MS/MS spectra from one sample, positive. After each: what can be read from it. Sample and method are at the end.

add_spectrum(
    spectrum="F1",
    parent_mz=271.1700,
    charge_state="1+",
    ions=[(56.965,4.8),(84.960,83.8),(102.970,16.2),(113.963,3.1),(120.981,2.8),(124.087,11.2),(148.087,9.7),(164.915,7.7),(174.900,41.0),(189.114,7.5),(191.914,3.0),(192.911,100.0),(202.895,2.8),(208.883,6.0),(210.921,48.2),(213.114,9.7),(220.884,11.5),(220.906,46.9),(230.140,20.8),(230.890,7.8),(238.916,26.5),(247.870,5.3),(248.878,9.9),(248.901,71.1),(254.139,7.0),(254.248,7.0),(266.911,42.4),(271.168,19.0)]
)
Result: Not annotated. RT = 465 s

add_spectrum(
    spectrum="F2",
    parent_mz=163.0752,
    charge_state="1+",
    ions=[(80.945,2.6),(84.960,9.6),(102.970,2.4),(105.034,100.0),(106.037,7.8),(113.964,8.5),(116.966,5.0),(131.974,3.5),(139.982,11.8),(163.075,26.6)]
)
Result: The ion is C10H11O2+. Confidence 0.94. RT = 472 s.
Peak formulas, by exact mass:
163.075 C10H11O2+ precursor
105.034 C7H5O+

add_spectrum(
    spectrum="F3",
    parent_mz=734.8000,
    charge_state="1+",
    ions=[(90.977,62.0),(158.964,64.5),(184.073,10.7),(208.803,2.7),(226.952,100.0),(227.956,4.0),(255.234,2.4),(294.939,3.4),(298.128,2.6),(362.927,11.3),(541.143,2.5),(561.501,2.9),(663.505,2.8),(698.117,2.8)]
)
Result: Unknown. RT = 461 s

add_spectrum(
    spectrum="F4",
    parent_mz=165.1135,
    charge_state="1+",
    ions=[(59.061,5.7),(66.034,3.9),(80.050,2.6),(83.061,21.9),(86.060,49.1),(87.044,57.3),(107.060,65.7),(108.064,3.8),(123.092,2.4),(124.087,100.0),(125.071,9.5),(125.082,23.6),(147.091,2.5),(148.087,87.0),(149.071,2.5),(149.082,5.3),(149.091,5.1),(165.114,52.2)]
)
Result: The ion is C8H13N4+. Class: Diazines. Confidence 1.00. RT = 462 s.
Peak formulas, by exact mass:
165.114 C8H13N4+ precursor
149.082 C7H9N4+
148.087 C8H10N3+
125.082 C5H9N4+
124.087 C6H10N3+
107.060 C6H7N2+
83.061 C4H7N2+
59.061 C2H7N2+

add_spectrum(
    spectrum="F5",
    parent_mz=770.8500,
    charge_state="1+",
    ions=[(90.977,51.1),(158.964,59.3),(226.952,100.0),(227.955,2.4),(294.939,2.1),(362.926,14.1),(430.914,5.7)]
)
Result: No annotation. RT = 459 s

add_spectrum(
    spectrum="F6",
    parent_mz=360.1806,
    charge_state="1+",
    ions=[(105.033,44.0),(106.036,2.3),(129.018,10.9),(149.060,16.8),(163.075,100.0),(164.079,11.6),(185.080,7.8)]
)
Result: Ion C20H26NO5+, likely [M+NH4]+ of C20H22O5; structure open. Confidence 0.95. RT = 514 s.
Peak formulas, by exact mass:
185.080 C9H13O4+
163.075 C10H11O2+
149.060 C9H9O2+
129.018 C5H5O4+
105.033 C7H5O+
Structure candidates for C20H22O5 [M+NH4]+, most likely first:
Di(propylene glycol) dibenzoate, CC(COCC(C)OC(=O)c1ccccc1)OC(=O)c1ccccc1: 0.30
2-(2-benzoyloxypropoxy)propyl benzoate, CC(COC(=O)c1ccccc1)OCC(C)OC(=O)c1ccccc1: 0.14
3-(3-benzoyloxypropoxy)propyl benzoate, O=C(OCCCOCCCOC(=O)c1ccccc1)c1ccccc1: 0.08
2-(1-benzoyloxypropan-2-yloxy)propyl benzoate, CC(COC(=O)c1ccccc1)OC(C)COC(=O)c1ccccc1: 0.07
something else: 0.41

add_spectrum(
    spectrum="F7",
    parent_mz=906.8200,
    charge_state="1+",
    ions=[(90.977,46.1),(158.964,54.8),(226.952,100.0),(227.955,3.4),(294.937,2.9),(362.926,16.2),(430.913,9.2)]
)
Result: Unknown. RT = 461 s

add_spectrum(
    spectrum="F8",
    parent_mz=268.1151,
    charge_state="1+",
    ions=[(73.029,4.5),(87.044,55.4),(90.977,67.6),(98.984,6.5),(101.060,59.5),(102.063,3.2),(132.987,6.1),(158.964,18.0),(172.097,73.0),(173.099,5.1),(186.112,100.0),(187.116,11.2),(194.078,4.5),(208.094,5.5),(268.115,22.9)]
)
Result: No confident match or formula. RT = 442 s

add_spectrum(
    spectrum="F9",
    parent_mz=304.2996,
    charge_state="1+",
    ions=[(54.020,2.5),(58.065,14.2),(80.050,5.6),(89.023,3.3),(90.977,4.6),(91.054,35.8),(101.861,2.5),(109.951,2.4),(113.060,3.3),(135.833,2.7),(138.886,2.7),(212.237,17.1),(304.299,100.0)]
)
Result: [M]+ of C21H38N: Benzododecinium, CCCCCCCCCCCC[N+](C)(C)Cc1ccccc1, or an isomer much like it. Confidence 0.96. RT = 459 s.
Peak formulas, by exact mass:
304.299 C21H38N+ precursor
212.237 C14H30N+
91.054 C7H7+
80.050 C5H6N+
58.065 C3H8N+
Structure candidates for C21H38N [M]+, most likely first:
Benzododecinium, CCCCCCCCCCCC[N+](C)(C)Cc1ccccc1: 0.96
something else: 0.04

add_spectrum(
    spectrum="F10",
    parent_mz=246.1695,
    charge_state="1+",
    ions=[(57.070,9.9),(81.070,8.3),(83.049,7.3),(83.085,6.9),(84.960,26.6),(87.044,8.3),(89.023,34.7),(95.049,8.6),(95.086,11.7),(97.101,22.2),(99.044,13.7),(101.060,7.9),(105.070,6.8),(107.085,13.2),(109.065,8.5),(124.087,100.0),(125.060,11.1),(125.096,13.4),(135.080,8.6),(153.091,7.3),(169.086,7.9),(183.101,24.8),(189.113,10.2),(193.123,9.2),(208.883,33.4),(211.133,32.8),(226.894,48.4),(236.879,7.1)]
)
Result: The ion is C12H24NO4+. Confidence 0.96. RT = 480 s.
Peak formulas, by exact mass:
211.133 C12H19O3+
193.123 C12H17O2+
189.113 C9H17O4+
183.101 C10H15O3+
169.086 C9H13O3+
153.091 C9H13O2+
125.060 C7H9O2+
109.065 C7H9O+
107.085 C8H11+
105.070 C8H9+
101.060 C5H9O2+
99.044 C5H7O2+
97.101 C7H13+
95.086 C7H11+
95.049 C6H7O+
89.023 C3H5O3+
87.044 C4H7O2+
83.085 C6H11+
83.049 C5H7O+
81.070 C6H9+
57.070 C4H9+

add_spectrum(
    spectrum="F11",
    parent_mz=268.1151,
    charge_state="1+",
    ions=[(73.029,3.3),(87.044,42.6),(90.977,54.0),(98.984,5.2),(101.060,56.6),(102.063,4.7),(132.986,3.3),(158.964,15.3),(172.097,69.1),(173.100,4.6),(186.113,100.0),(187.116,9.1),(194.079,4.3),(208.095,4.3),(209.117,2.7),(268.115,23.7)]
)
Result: No confident match or formula. RT = 452 s

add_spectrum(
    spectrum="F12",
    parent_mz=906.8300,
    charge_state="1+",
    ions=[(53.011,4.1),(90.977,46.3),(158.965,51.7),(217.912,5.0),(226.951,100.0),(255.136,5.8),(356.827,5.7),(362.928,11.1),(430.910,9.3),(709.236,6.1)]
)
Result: No confident match or formula. RT = 450 s

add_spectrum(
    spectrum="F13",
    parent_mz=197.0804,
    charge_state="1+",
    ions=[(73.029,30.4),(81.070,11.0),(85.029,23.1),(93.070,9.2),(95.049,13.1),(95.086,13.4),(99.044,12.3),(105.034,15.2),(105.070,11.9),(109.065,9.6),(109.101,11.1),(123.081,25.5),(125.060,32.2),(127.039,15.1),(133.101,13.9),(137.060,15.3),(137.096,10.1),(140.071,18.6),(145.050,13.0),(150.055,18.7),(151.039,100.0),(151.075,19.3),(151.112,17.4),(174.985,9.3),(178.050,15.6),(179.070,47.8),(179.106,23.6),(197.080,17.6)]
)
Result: Formula only (level 4): C10H12O4, [M+H]+. RT = 497 s.
Peak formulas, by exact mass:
197.080 C10H13O4+ precursor
179.070 C10H11O3+
151.075 C9H11O2+
151.039 C8H7O3+
145.050 C6H9O4+
137.060 C8H9O2+
127.039 C6H7O3+
125.060 C7H9O2+
109.101 C8H13+
109.065 C7H9O+
105.070 C8H9+
105.034 C7H5O+
99.044 C5H7O2+
95.086 C7H11+
95.049 C6H7O+
93.070 C7H9+
85.029 C4H5O2+
81.070 C6H9+
73.029 C3H5O2+

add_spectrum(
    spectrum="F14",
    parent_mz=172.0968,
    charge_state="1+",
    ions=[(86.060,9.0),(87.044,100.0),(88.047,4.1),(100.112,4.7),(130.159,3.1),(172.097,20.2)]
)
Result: The ion is C8H14NO3+. May be an in-source fragment. Confidence 0.99. RT = 462 s.
Peak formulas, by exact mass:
172.097 C8H14NO3+ precursor
100.112 C6H14N+
87.044 C4H7O2+
86.060 C4H8NO+

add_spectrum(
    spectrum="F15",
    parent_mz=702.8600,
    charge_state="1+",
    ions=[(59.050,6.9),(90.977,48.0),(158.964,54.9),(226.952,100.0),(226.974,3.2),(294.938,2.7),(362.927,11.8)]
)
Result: Unknown. RT = 441 s

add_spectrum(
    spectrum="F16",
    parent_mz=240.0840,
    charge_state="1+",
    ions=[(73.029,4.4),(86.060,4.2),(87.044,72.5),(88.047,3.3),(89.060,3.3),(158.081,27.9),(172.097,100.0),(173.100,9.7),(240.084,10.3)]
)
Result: The ion is C9H15NNaO5+. This ion alone may not settle the call. Confidence 0.91. RT = 457 s.
Peak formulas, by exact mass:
240.084 C9H15NNaO5+ precursor
172.097 C8H14NO3+
158.081 C7H12NO3+
87.044 C4H7O2+
86.060 C4H8NO+
73.029 C3H5O2+

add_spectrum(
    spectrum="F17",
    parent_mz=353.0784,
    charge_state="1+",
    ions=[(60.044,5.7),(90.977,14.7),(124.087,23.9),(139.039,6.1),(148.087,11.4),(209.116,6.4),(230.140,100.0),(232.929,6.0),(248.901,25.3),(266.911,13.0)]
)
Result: No confident match or formula. RT = 471 s

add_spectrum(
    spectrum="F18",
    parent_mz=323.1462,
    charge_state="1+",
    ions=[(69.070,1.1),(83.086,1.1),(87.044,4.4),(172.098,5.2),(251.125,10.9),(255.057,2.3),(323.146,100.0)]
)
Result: Ion C15H24NaO6+, likely [M+Na]+ of C15H24O6; structure open. This ion alone may not settle the call. Confidence 0.91. RT = 453 s.
Peak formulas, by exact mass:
323.146 C15H24NaO6+ precursor
251.125 C12H20NaO4+
87.044 C4H7O2+
83.086 C6H11+
69.070 C5H9+

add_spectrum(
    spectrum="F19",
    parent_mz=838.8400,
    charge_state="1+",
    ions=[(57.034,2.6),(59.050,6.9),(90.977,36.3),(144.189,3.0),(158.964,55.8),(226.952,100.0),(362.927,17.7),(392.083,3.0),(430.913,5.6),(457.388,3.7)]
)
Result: No confident match or formula. RT = 442 s

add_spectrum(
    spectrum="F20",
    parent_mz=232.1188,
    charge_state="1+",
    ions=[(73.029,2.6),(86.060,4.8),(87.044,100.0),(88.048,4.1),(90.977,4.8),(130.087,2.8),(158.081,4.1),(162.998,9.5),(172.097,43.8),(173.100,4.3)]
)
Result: Ion C10H18NO5+, likely [M+H]+ of C10H17NO5; structure open. Confidence 0.98. RT = 458 s.
Peak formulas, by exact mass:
172.097 C8H14NO3+
158.081 C7H12NO3+
87.044 C4H7O2+
86.060 C4H8NO+
Structure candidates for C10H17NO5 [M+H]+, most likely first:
2-[acetyl(2-acetyloxyethyl)amino]ethyl acetate, CC(=O)OCCN(CCOC(C)=O)C(C)=O: 0.35
something else: 0.65

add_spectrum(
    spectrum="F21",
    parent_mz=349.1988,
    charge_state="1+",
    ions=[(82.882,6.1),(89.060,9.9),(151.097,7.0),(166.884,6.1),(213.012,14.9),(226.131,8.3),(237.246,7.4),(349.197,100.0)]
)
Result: Not annotated. RT = 445 s

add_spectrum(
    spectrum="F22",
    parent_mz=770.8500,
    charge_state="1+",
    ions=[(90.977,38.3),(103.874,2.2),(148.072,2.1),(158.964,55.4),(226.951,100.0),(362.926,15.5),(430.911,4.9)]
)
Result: Unknown. RT = 449 s

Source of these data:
Organism: Homo sapiens
MS platform: Q Exactive
Method: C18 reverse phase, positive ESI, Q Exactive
Time: day 3
Material: oral cavity swab
Extract: ethanol-water (9:1)
Keywords: SEED, untargeted metabolomics, fecal
